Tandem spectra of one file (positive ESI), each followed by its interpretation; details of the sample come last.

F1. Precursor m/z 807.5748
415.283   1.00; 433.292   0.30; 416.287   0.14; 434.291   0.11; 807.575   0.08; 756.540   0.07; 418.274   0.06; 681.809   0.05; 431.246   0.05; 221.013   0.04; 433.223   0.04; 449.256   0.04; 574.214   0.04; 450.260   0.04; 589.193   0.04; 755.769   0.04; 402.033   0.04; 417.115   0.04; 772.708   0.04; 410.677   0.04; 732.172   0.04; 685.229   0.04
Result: Ion formula C48H80NaO8+; adduct and structure open. Confidence 0.98. Observed at 312 s.
Peak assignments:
  433.223 = C24H33O7+
  433.292 = C24H42NaO5+
  807.575 = precursor

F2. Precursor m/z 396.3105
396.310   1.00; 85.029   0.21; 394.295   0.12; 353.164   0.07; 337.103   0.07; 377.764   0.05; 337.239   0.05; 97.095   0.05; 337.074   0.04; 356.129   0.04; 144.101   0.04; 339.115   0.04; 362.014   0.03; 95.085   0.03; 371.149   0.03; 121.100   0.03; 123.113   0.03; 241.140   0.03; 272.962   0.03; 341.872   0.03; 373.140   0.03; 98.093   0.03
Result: acylcarnitine; CAR 16:2; C23H41NO4; [M+H]+. Observed at 323 s.
Peak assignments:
  85.029 = C4H5O2+
  95.085 = C7H11+
  121.100 = C9H13+
  144.101 = C7H14NO2+
  396.310 = precursor

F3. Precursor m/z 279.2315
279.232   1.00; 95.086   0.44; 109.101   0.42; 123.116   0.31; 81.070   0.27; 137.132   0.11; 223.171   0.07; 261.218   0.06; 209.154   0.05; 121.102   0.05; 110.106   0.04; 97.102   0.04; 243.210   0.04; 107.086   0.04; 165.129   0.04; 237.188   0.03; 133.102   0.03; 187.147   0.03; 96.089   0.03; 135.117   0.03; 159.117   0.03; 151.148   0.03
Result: Ion formula C18H31O2+; adduct and structure open. Class: Fatty Acyls. Confidence 1.00. Observed at 338 s.
Peak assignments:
  81.070 = C6H9+
  95.086 = C7H11+
  107.086 = C8H11+
  109.101 = C8H13+
  123.116 = C9H15+
  135.117 = C10H15+
  137.132 = C10H17+
  151.148 = C11H19+
  209.154 = C13H21O2+ loss of C5H10
  243.210 = C18H27+ loss of 2 H2O
  279.232 = precursor

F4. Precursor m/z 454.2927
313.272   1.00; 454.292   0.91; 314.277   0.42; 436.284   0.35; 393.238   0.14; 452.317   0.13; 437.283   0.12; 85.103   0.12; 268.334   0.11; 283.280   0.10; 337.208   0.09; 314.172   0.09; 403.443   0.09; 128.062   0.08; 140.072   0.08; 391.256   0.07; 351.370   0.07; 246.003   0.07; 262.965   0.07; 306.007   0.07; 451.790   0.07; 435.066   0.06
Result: lysophosphatidylethanolamine; LPE 16:0; C21H44NO7P; [M+H]+. The spectrum gives chain length, not branching or attachment site. Observed at 354 s.
Peak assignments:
  313.272 = C19H37O3+
  314.172 = C12H29NO6P+
  393.238 = C19H38O6P+ loss of C2H7NO
  454.292 = precursor

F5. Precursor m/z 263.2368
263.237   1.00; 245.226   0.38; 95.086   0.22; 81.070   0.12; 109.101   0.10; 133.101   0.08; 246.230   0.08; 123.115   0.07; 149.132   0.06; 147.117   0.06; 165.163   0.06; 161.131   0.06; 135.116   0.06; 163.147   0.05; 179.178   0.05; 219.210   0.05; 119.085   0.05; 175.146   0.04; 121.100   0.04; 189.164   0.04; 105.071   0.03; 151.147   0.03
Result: Ion formula C18H31O+; adduct and structure open. Class: Fatty Acyls. Confidence 1.00. Observed at 358 s.
Peak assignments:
  81.070 = C6H9+
  95.086 = C7H11+
  109.101 = C8H13+
  119.085 = C9H11+
  133.101 = C10H13+
  135.116 = C10H15+
  147.117 = C11H15+
  149.132 = C11H17+
  151.147 = C11H19+
  165.163 = C12H21+ loss of C6H10O
  189.164 = C14H21+ loss of C4H10O
  219.210 = C16H27+ loss of C2H4O
  245.226 = C18H29+ loss of H2O
  263.237 = precursor

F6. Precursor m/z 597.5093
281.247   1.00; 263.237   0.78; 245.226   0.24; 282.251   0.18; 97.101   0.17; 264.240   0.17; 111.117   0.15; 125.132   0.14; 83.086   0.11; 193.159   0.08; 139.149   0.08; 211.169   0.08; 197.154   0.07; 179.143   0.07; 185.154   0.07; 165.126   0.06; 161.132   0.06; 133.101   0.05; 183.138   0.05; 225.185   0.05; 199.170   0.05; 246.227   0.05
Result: Ion formula C36H69O6+; adduct and structure open. Class: Fatty Acyls. Confidence 0.99. Observed at 359 s.
Peak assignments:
  83.086 = C6H11+
  97.101 = C7H13+
  111.117 = C8H15+
  125.132 = C9H17+
  133.101 = C10H13+
  139.149 = C10H19+
  161.132 = C12H17+
  165.126 = C11H17O+
  179.143 = C12H19O+
  183.138 = C11H19O2+
  185.154 = C11H21O2+
  193.159 = C13H21O+
  197.154 = C12H21O2+
  211.169 = C13H23O2+
  225.185 = C14H25O2+
  245.226 = C18H29+
  263.237 = C18H31O+
  281.247 = C18H33O2+

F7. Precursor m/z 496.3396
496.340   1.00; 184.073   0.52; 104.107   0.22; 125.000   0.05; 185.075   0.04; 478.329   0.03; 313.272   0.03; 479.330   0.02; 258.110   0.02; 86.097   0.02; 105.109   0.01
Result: lysophosphatidylcholine; LPC 16:0; C24H50NO7P; [M+H]+. Branching and the place of the chain on the backbone are not determined. Observed at 367 s.
Peak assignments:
  104.107 = C5H14NO+
  125.000 = C2H6O4P+
  184.073 = C5H15NO4P+
  313.272 = C19H37O3+
  478.329 = C24H49NO6P+ loss of H2O
  496.340 = precursor

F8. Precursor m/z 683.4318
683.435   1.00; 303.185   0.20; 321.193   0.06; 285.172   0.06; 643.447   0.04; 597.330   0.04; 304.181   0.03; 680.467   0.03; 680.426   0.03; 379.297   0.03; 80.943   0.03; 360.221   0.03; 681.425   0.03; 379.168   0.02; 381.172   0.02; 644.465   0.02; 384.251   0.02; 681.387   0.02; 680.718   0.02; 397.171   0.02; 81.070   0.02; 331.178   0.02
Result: Unassigned. Observed at 375 s.

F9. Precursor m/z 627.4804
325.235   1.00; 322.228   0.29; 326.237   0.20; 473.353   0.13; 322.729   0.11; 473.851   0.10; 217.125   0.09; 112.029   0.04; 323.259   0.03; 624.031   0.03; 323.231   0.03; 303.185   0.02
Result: Ion formula C34H68NaO8+; adduct and structure open. Class: Glycerolipids. Confidence 0.99. Observed at 377 s.
Peak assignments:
  325.235 = C17H34NaO4+

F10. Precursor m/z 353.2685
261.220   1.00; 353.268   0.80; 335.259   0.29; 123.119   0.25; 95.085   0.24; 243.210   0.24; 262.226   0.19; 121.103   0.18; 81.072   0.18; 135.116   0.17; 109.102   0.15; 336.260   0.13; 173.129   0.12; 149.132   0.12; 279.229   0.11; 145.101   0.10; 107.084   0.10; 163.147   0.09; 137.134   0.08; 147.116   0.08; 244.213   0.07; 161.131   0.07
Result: C21H37O4+; most likely C21H36O4 as [M+H]+. No structure assigned. Class: Fatty Acyls. Confidence 0.98. Observed at 377 s.
Peak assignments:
  95.085 = C7H11+
  109.102 = C8H13+
  135.116 = C10H15+
  145.101 = C11H13+
  147.116 = C11H15+
  149.132 = C11H17+
  161.131 = C12H17+
  163.147 = C12H19+
  243.210 = C18H27+
  261.220 = C18H29O+ loss of C3H8O3
  335.259 = C21H35O3+ loss of H2O
  353.268 = precursor

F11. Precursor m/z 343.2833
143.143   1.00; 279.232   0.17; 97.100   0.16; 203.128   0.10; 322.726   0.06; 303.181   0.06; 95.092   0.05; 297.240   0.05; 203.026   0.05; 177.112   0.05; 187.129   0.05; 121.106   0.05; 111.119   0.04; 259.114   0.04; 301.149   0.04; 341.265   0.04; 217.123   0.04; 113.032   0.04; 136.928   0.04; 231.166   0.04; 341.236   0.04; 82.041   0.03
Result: Ion formula C20H39O4+; adduct and structure open. Confidence 0.92. Observed at 383 s.
Peak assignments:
  97.100 = C7H13+
  143.143 = C9H19O+
  203.128 = C10H19O4+
  279.232 = C18H31O2+ loss of C2H8O2
Possible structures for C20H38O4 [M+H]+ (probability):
  MEDICA 16, CC(C)(CCCCCCCCCCC(C)(C)CC(=O)O)CC(=O)O (0.20)
  Dimethyl octadecanedioate, COC(=O)CCCCCCCCCCCCCCCCC(=O)OC (0.07)
  18-ethoxy-18-oxooctadecanoic acid, CCOC(=O)CCCCCCCCCCCCCCCCC(=O)O (0.06)
  Diethyl hexadecanedioate, CCOC(=O)CCCCCCCCCCCCCCC(=O)OCC (0.05)
  other (0.62)

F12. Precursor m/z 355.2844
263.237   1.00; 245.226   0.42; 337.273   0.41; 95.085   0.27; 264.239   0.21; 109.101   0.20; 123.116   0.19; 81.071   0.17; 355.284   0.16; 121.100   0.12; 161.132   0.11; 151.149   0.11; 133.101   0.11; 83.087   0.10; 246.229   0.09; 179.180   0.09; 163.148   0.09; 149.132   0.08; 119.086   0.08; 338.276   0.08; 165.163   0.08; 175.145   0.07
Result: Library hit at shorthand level: MG 18:2 | C21H38O4 | [M+H]+. (monoacylglycerol). Observed at 399 s.
Peak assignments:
  95.085 = C7H11+
  109.101 = C8H13+
  121.100 = C9H13+
  123.116 = C9H15+
  133.101 = C10H13+
  149.132 = C11H17+
  161.132 = C12H17+
  163.148 = C12H19+
  165.163 = C12H21+
  179.180 = C13H23+
  245.226 = C18H29+
  263.237 = C18H31O+ loss of C3H8O3
  337.273 = C21H37O3+ loss of H2O
  355.284 = precursor

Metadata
Species: Homo sapiens
Instrument: impact
Clinical group: healthy
Method: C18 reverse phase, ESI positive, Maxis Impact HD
Extract: ethanol-water (9:1)
Material: feces
Time: day 0
Title: Malawi Legume Study
Keywords: Stool, metabolomics
